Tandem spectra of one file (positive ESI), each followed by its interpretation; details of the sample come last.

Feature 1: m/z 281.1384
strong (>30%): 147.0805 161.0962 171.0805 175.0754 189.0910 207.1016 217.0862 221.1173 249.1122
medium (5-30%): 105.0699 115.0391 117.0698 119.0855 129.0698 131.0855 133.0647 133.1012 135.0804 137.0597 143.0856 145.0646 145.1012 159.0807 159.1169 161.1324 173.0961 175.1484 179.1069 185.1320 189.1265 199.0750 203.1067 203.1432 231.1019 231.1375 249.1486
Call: Composition C15H21O5+; not identified further. Estimated probability 1.00. RT 9.2 min.
Assigned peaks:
- 105.0699 C8H9+
- 115.0391 C5H7O3+
- 117.0698 C9H9+
- 119.0855 C9H11+
- 129.0698 C10H9+
- 131.0855 C10H11+
- 133.0647 C9H9O+
- 133.1012 C10H13+
- 135.0804 C9H11O+
- 137.0597 C8H9O2+
- 143.0856 C11H11+
- 145.0646 C10H9O+
- 147.0805 C10H11O+
- 159.0807 C11H11O+
- 159.1169 C12H15+
- 161.0962 C11H13O+
- 161.1324 C12H17+
- 171.0805 C12H11O+
- 173.0961 C12H13O+
- 175.0754 C11H11O2+
- 175.1484 C13H19+
- 179.1069 C11H15O2+
- 185.1320 C14H17+
- 189.0910 C12H13O2+
- 189.1265 C13H17O+
- 199.0750 C13H11O2+
- 203.1067 C13H15O2+
- 203.1432 C14H19O+
- 207.1016 C12H15O3+
- 217.0862 C13H13O3+
- 221.1173 C13H17O3+
- 231.1019 C14H15O3+
- 249.1122 C14H17O4+

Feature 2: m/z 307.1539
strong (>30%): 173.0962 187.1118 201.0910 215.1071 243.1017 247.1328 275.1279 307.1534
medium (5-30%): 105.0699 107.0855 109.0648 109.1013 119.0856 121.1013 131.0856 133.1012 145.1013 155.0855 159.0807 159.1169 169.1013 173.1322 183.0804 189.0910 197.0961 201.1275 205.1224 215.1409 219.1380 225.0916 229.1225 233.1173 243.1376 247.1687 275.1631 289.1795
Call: Composition C17H23O5+; not identified further. Estimated probability 1.00. RT 9.4 min.
Assigned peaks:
- 105.0699 C8H9+
- 107.0855 C8H11+
- 109.0648 C7H9O+
- 109.1013 C8H13+
- 119.0856 C9H11+
- 121.1013 C9H13+
- 131.0856 C10H11+
- 133.1012 C10H13+
- 155.0855 C12H11+
- 159.0807 C11H11O+
- 159.1169 C12H15+
- 169.1013 C13H13+
- 173.0962 C12H13O+
- 173.1322 C13H17+
- 187.1118 C13H15O+
- 189.0910 C12H13O2+
- 197.0961 C14H13O+
- 201.0910 C13H13O2+
- 201.1275 C14H17O+
- 205.1224 C13H17O2+
- 215.1071 C14H15O2+
- 219.1380 C14H19O2+
- 225.0916 C15H13O2+
- 229.1225 C15H17O2+
- 233.1173 C14H17O3+
- 243.1017 C15H15O3+
- 243.1376 C16H19O2+
- 247.1328 C15H19O3+
- 275.1279 C16H19O4+
- 307.1534 C17H23O5+ precursor

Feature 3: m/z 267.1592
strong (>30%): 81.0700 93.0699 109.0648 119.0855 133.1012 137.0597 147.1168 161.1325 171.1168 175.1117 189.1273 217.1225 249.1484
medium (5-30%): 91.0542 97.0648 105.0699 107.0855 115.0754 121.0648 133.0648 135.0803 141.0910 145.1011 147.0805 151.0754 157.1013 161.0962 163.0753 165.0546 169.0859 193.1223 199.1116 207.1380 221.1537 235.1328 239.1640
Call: Composition C15H23O4+; not identified further. Estimated probability 1.00. RT 9.3 min.
Assigned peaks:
- 81.0700 C6H9+
- 91.0542 C7H7+
- 93.0699 C7H9+
- 97.0648 C6H9O+
- 105.0699 C8H9+
- 107.0855 C8H11+
- 109.0648 C7H9O+
- 115.0754 C6H11O2+
- 119.0855 C9H11+
- 121.0648 C8H9O+
- 133.0648 C9H9O+
- 133.1012 C10H13+
- 135.0803 C9H11O+
- 137.0597 C8H9O2+
- 141.0910 C8H13O2+
- 147.0805 C10H11O+
- 147.1168 C11H15+
- 151.0754 C9H11O2+
- 157.1013 C12H13+
- 161.0962 C11H13O+
- 161.1325 C12H17+
- 163.0753 C10H11O2+
- 165.0546 C9H9O3+
- 169.0859 C9H13O3+
- 171.1168 C13H15+
- 175.1117 C12H15O+
- 189.1273 C13H17O+
- 193.1223 C12H17O2+
- 199.1116 C14H15O+
- 207.1380 C13H19O2+
- 217.1225 C14H17O2+
- 221.1537 C14H21O2+
- 235.1328 C14H19O3+
- 239.1640 C14H23O3+
- 249.1484 C15H21O3+

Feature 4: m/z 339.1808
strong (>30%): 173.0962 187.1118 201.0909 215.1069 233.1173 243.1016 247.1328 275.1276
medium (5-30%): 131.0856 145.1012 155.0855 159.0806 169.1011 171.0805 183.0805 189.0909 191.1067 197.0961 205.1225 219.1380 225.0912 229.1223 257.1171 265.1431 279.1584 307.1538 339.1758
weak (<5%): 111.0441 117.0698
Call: Ion C18H27O6+, likely [M+H]+ of C18H26O6; structure open. Estimated probability 0.91. RT 9.4 min.
Assigned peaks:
- 111.0441 C6H7O2+
- 117.0698 C9H9+
- 131.0856 C10H11+
- 155.0855 C12H11+
- 159.0806 C11H11O+
- 169.1011 C13H13+
- 171.0805 C12H11O+
- 173.0962 C12H13O+
- 183.0805 C13H11O+
- 187.1118 C13H15O+
- 189.0909 C12H13O2+
- 191.1067 C12H15O2+
- 205.1225 C13H17O2+
- 219.1380 C14H19O2+
- 225.0912 C15H13O2+
- 229.1223 C15H17O2+
- 233.1173 C14H17O3+
- 243.1016 C15H15O3+
- 247.1328 C15H19O3+
- 257.1171 C16H17O3+
- 265.1431 C15H21O4+
- 275.1276 C16H19O4+
- 279.1584 C16H23O4+
- 307.1538 C17H23O5+

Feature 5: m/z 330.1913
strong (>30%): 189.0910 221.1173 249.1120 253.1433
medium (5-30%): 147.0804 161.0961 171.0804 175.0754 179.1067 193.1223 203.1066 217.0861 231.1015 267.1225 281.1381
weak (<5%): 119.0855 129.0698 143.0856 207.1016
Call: Ion C16H28NO6+, likely [M+NH4]+ of C16H24O6; structure open. Estimated probability 0.99. RT 9.2 min.
Assigned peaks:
- 119.0855 C9H11+
- 129.0698 C10H9+
- 143.0856 C11H11+
- 147.0804 C10H11O+
- 161.0961 C11H13O+
- 171.0804 C12H11O+
- 175.0754 C11H11O2+
- 179.1067 C11H15O2+
- 193.1223 C12H17O2+
- 203.1066 C13H15O2+
- 217.0861 C13H13O3+
- 221.1173 C13H17O3+
- 231.1015 C14H15O3+
- 249.1120 C14H17O4+
- 253.1433 C14H21O4+
- 267.1225 C14H19O5+
- 281.1381 C15H21O5+

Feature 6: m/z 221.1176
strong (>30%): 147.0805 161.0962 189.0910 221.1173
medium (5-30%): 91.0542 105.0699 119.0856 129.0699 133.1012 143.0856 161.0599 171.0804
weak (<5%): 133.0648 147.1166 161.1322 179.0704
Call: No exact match. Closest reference: Methyl jasmonate, CCC=CCC1C(=O)CCC1CC(=O)OC ([M+H-H2O]+ 207.1380), shifted by +13.9793 (+O -H2). That gives C13H17O3+. Most simply CH2 oxidized to a carbonyl, position undetermined. The link is tentative. May be an in-source fragment of scan 1. RT 9.2 min.
Assigned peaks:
- 91.0542 C7H7+
- 105.0699 C8H9+
- 119.0856 C9H11+
- 129.0699 C10H9+
- 133.0648 C9H9O+
- 133.1012 C10H13+
- 147.0805 C10H11O+
- 147.1166 C11H15+
- 161.0962 C11H13O+
- 171.0804 C12H11O+
- 179.0704 C10H11O3+
- 189.0910 C12H13O2+
- 221.1173 C13H17O3+ precursor

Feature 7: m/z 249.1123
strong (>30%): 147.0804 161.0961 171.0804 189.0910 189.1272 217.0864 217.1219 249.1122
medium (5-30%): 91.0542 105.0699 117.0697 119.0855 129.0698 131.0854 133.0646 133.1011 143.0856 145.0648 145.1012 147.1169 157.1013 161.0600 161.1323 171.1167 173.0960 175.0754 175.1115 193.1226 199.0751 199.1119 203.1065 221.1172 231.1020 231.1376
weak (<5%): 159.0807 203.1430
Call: Composition C14H17O4+; not identified further. Estimated probability 1.00. Co-elutes with scan 1, which gives this ion as a fragment: possibly formed in the source. RT 9.2 min.
Assigned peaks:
- 91.0542 C7H7+
- 105.0699 C8H9+
- 117.0697 C9H9+
- 119.0855 C9H11+
- 129.0698 C10H9+
- 131.0854 C10H11+
- 133.0646 C9H9O+
- 133.1011 C10H13+
- 143.0856 C11H11+
- 145.0648 C10H9O+
- 147.0804 C10H11O+
- 147.1169 C11H15+
- 157.1013 C12H13+
- 159.0807 C11H11O+
- 161.0600 C10H9O2+
- 161.0961 C11H13O+
- 161.1323 C12H17+
- 171.0804 C12H11O+
- 171.1167 C13H15+
- 173.0960 C12H13O+
- 175.0754 C11H11O2+
- 175.1115 C12H15O+
- 189.0910 C12H13O2+
- 193.1226 C12H17O2+
- 199.0751 C13H11O2+
- 203.1065 C13H15O2+
- 217.0864 C13H13O3+
- 221.1172 C13H17O3+
- 231.1020 C14H15O3+
- 249.1122 C14H17O4+ precursor

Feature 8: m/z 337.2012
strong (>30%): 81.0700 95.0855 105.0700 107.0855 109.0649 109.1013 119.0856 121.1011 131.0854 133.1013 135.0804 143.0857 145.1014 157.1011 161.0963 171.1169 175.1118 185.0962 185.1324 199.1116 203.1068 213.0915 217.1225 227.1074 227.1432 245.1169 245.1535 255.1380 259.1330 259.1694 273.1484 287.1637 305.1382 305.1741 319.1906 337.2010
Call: Composition C19H29O5+; not identified further. Estimated probability 1.00. RT 9.3 min.
Assigned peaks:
- 81.0700 C6H9+
- 95.0855 C7H11+
- 105.0700 C8H9+
- 107.0855 C8H11+
- 109.0649 C7H9O+
- 109.1013 C8H13+
- 119.0856 C9H11+
- 121.1011 C9H13+
- 131.0854 C10H11+
- 133.1013 C10H13+
- 135.0804 C9H11O+
- 143.0857 C11H11+
- 157.1011 C12H13+
- 161.0963 C11H13O+
- 171.1169 C13H15+
- 175.1118 C12H15O+
- 185.0962 C13H13O+
- 185.1324 C14H17+
- 203.1068 C13H15O2+
- 217.1225 C14H17O2+
- 227.1432 C16H19O+
- 245.1535 C16H21O2+
- 255.1380 C17H19O2+
- 259.1330 C16H19O3+
- 259.1694 C17H23O2+
- 273.1484 C17H21O3+
- 287.1637 C18H23O3+
- 305.1741 C18H25O4+
- 319.1906 C19H27O4+
- 337.2010 C19H29O5+ precursor

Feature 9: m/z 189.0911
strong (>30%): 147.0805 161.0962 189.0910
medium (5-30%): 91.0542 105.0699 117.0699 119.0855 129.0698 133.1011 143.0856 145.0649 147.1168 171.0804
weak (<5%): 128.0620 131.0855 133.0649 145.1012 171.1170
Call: Composition C12H13O2+; not identified further. Estimated probability 1.00. Possibly an in-source product of scan 5. RT 9.2 min.
Assigned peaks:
- 91.0542 C7H7+
- 105.0699 C8H9+
- 117.0699 C9H9+
- 119.0855 C9H11+
- 129.0698 C10H9+
- 131.0855 C10H11+
- 133.0649 C9H9O+
- 133.1011 C10H13+
- 143.0856 C11H11+
- 145.0649 C10H9O+
- 147.0805 C10H11O+
- 161.0962 C11H13O+
- 171.0804 C12H11O+
- 189.0910 C12H13O2+ precursor

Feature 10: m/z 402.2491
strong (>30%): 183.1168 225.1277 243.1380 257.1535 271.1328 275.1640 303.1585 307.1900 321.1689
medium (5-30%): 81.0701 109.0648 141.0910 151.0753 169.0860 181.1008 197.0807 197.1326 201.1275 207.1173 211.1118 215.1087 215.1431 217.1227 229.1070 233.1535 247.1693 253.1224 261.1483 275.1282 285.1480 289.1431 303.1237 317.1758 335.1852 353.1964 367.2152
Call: Ion C20H36NO7+, likely [M+NH4]+ of C20H32O7; structure open. Estimated probability 0.90. RT 9.2 min.
Assigned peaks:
- 81.0701 C6H9+
- 109.0648 C7H9O+
- 141.0910 C8H13O2+
- 151.0753 C9H11O2+
- 169.0860 C9H13O3+
- 181.1008 C14H13+
- 183.1168 C14H15+
- 197.0807 C10H13O4+
- 197.1326 C15H17+
- 201.1275 C14H17O+
- 207.1173 C16H15+
- 211.1118 C15H15O+
- 215.1431 C15H19O+
- 217.1227 C14H17O2+
- 229.1070 C11H17O5+
- 257.1535 C17H21O2+
- 271.1328 C17H19O3+
- 275.1640 C17H23O3+
- 285.1480 C18H21O3+
- 289.1431 C17H21O4+
- 303.1585 C18H23O4+
- 307.1900 C18H27O4+
- 317.1758 C19H25O4+
- 321.1689 C18H25O5+
- 335.1852 C19H27O5+
- 353.1964 C19H29O6+

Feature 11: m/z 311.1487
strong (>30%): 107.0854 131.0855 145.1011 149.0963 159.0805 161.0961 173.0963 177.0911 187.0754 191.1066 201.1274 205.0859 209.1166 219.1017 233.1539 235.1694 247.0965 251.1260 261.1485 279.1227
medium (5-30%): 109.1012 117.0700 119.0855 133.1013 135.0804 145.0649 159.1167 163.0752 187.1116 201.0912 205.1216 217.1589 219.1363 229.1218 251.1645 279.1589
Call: Ion C16H23O6+, likely [M+H]+ of C16H22O6; structure open. Estimated probability 0.92. RT 9.2 min.
Assigned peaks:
- 107.0854 C8H11+
- 109.1012 C8H13+
- 117.0700 C9H9+
- 119.0855 C9H11+
- 131.0855 C10H11+
- 133.1013 C10H13+
- 135.0804 C9H11O+
- 145.0649 C10H9O+
- 149.0963 C10H13O+
- 159.0805 C11H11O+
- 159.1167 C12H15+
- 161.0961 C11H13O+
- 163.0752 C10H11O2+
- 173.0963 C12H13O+
- 177.0911 C11H13O2+
- 187.1116 C13H15O+
- 191.1066 C12H15O2+
- 201.0912 C13H13O2+
- 201.1274 C14H17O+
- 205.0859 C12H13O3+
- 205.1216 C13H17O2+
- 209.1166 C12H17O3+
- 219.1017 C13H15O3+
- 229.1218 C15H17O2+
- 233.1539 C15H21O2+
- 247.0965 C14H15O4+
- 279.1227 C15H19O5+
Candidates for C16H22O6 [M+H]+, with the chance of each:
- COC(=O)CCc1oc(CCCC(C)=O)c(C)c1C(=O)OC 0.11
- trimethyl 6,7-dimethylidenecyclooctane-1,1,4-tricarboxylate, C=C1CC(C(=O)OC)CCC(C(=O)OC)(C(=O)OC)CC1=C 0.03
- not listed 0.86

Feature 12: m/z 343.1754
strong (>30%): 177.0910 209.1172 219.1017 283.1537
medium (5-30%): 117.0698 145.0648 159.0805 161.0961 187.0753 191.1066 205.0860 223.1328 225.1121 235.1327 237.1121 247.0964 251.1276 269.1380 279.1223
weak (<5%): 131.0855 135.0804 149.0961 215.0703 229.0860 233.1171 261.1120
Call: Ion C17H27O7+, likely [M+H]+ of C17H26O7; structure open. Estimated probability 0.95. RT 9.2 min.
Assigned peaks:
- 117.0698 C9H9+
- 131.0855 C10H11+
- 135.0804 C9H11O+
- 145.0648 C10H9O+
- 149.0961 C10H13O+
- 159.0805 C11H11O+
- 161.0961 C11H13O+
- 177.0910 C11H13O2+
- 187.0753 C12H11O2+
- 191.1066 C12H15O2+
- 209.1172 C12H17O3+
- 223.1328 C13H19O3+
- 225.1121 C12H17O4+
- 229.0860 C14H13O3+
- 233.1171 C14H17O3+
- 235.1327 C14H19O3+
- 237.1121 C13H17O4+
- 247.0964 C14H15O4+
- 251.1276 C14H19O4+
- 261.1120 C15H17O4+
- 269.1380 C14H21O5+
- 279.1223 C15H19O5+
- 283.1537 C15H23O5+

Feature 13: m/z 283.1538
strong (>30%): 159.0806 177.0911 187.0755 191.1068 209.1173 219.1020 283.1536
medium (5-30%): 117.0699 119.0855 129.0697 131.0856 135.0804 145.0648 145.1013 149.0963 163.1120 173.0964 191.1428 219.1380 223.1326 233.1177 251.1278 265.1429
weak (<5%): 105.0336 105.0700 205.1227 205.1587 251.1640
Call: Composition C15H23O5+; not identified further. Estimated probability 0.91. RT 9.2 min.
Assigned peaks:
- 105.0336 C7H5O+
- 105.0700 C8H9+
- 117.0699 C9H9+
- 119.0855 C9H11+
- 129.0697 C10H9+
- 131.0856 C10H11+
- 135.0804 C9H11O+
- 145.0648 C10H9O+
- 149.0963 C10H13O+
- 163.1120 C11H15O+
- 173.0964 C12H13O+
- 177.0911 C11H13O2+
- 187.0755 C12H11O2+
- 191.1068 C12H15O2+
- 191.1428 C13H19O+
- 205.1227 C13H17O2+
- 205.1587 C14H21O+
- 209.1173 C12H17O3+
- 219.1020 C13H15O3+
- 219.1380 C14H19O2+
- 223.1326 C13H19O3+
- 233.1177 C14H17O3+
- 251.1278 C14H19O4+
- 265.1429 C15H21O4+
- 283.1536 C15H23O5+ precursor

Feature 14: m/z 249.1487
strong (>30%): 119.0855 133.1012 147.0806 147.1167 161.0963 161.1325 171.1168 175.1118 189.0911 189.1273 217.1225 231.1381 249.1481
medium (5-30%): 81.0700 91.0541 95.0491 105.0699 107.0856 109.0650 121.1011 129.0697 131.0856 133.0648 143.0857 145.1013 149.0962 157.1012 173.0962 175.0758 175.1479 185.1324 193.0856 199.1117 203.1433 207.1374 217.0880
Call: Composition C15H21O3+; not identified further. Estimated probability 1.00. RT 9.3 min.
Assigned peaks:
- 81.0700 C6H9+
- 91.0541 C7H7+
- 95.0491 C6H7O+
- 105.0699 C8H9+
- 107.0856 C8H11+
- 109.0650 C7H9O+
- 119.0855 C9H11+
- 121.1011 C9H13+
- 129.0697 C10H9+
- 131.0856 C10H11+
- 133.0648 C9H9O+
- 133.1012 C10H13+
- 143.0857 C11H11+
- 147.0806 C10H11O+
- 147.1167 C11H15+
- 149.0962 C10H13O+
- 157.1012 C12H13+
- 161.0963 C11H13O+
- 161.1325 C12H17+
- 171.1168 C13H15+
- 173.0962 C12H13O+
- 175.0758 C11H11O2+
- 175.1118 C12H15O+
- 175.1479 C13H19+
- 185.1324 C14H17+
- 189.0911 C12H13O2+
- 189.1273 C13H17O+
- 193.0856 C11H13O3+
- 199.1117 C14H15O+
- 203.1433 C14H19O+
- 207.1374 C13H19O2+
- 217.1225 C14H17O2+
- 231.1381 C15H19O2+
- 249.1481 C15H21O3+ precursor

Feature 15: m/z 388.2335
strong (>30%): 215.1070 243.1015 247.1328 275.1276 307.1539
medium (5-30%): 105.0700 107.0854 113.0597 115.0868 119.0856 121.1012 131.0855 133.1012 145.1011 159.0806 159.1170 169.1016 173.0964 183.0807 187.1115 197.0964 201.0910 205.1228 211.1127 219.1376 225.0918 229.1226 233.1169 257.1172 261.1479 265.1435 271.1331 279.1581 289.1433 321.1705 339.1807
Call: Composition C19H34NO7+; not identified further. This ion alone may not settle the call. Estimated probability 0.93. RT 9.4 min.
Assigned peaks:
- 105.0700 C8H9+
- 107.0854 C8H11+
- 113.0597 C6H9O2+
- 119.0856 C9H11+
- 121.1012 C9H13+
- 131.0855 C10H11+
- 133.1012 C10H13+
- 159.0806 C11H11O+
- 159.1170 C12H15+
- 169.1016 C13H13+
- 173.0964 C12H13O+
- 183.0807 C13H11O+
- 187.1115 C13H15O+
- 197.0964 C14H13O+
- 201.0910 C13H13O2+
- 205.1228 C13H17O2+
- 211.1127 C15H15O+
- 257.1172 C16H17O3+
- 261.1479 C16H21O3+
- 271.1331 C17H19O3+
- 275.1276 C16H19O4+
- 289.1433 C17H21O4+
- 307.1539 C17H23O5+
- 321.1705 C18H25O5+
- 339.1807 C18H27O6+

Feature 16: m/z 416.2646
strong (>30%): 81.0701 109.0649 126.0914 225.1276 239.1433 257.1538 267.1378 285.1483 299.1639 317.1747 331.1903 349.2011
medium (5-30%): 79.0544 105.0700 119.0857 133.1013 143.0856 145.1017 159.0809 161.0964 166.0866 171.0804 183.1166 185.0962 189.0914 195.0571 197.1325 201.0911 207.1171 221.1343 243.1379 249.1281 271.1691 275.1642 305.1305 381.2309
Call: Composition C21H38NO7+; not identified further. Estimated probability 0.98. RT 9.2 min.
Assigned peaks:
- 79.0544 C6H7+
- 81.0701 C6H9+
- 105.0700 C8H9+
- 109.0649 C7H9O+
- 119.0857 C9H11+
- 133.1013 C10H13+
- 143.0856 C11H11+
- 159.0809 C11H11O+
- 161.0964 C11H13O+
- 166.0866 C9H12NO2+
- 171.0804 C12H11O+
- 183.1166 C14H15+
- 185.0962 C13H13O+
- 189.0914 C12H13O2+
- 197.1325 C15H17+
- 201.0911 C13H13O2+
- 207.1171 C16H15+
- 225.1276 C16H17O+
- 271.1691 C18H23O2+
- 285.1483 C18H21O3+
- 299.1639 C19H23O3+
- 317.1747 C19H25O4+
- 331.1903 C20H27O4+
- 349.2011 C20H29O5+

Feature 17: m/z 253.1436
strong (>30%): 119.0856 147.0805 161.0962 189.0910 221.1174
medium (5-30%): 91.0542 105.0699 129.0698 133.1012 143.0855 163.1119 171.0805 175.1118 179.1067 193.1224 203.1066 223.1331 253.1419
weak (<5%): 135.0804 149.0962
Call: Composition C14H21O4+; not identified further. Estimated probability 1.00. RT 9.2 min.
Assigned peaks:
- 91.0542 C7H7+
- 105.0699 C8H9+
- 119.0856 C9H11+
- 129.0698 C10H9+
- 133.1012 C10H13+
- 135.0804 C9H11O+
- 143.0855 C11H11+
- 147.0805 C10H11O+
- 149.0962 C10H13O+
- 161.0962 C11H13O+
- 163.1119 C11H15O+
- 171.0805 C12H11O+
- 175.1118 C12H15O+
- 179.1067 C11H15O2+
- 189.0910 C12H13O2+
- 193.1224 C12H17O2+
- 203.1066 C13H15O2+
- 221.1174 C13H17O3+
- 223.1331 C13H19O3+
- 253.1419 C14H21O4+ precursor

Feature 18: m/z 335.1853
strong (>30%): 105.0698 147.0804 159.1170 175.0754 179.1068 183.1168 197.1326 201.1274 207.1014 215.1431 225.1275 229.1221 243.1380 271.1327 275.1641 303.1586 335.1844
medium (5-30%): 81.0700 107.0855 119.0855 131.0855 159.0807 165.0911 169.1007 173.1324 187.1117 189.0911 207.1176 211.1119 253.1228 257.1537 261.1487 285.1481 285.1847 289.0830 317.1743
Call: Composition C19H27O5+; not identified further. Estimated probability 1.00. RT 9.3 min.
Assigned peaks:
- 81.0700 C6H9+
- 105.0698 C8H9+
- 107.0855 C8H11+
- 119.0855 C9H11+
- 131.0855 C10H11+
- 147.0804 C10H11O+
- 159.0807 C11H11O+
- 159.1170 C12H15+
- 165.0911 C10H13O2+
- 169.1007 C13H13+
- 173.1324 C13H17+
- 175.0754 C11H11O2+
- 179.1068 C11H15O2+
- 183.1168 C14H15+
- 187.1117 C13H15O+
- 189.0911 C12H13O2+
- 197.1326 C15H17+
- 201.1274 C14H17O+
- 207.1014 C12H15O3+
- 207.1176 C16H15+
- 215.1431 C15H19O+
- 225.1275 C16H17O+
- 229.1221 C15H17O2+
- 243.1380 C16H19O2+
- 253.1228 C17H17O2+
- 257.1537 C17H21O2+
- 261.1487 C16H21O3+
- 271.1327 C17H19O3+
- 275.1641 C17H23O3+
- 285.1481 C18H21O3+
- 303.1586 C18H23O4+
- 317.1743 C19H25O4+
- 335.1844 C19H27O5+ precursor

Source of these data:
Source given for the study: environmental samples
Instrument: Q Exactive
Study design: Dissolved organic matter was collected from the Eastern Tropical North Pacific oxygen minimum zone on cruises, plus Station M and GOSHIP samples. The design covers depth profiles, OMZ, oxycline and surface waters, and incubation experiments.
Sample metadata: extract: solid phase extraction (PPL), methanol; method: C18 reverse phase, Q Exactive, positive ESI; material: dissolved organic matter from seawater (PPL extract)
Dataset: Lab ETNP 2017 and 2018
Tags: DOM, marine metabolomes
MassIVE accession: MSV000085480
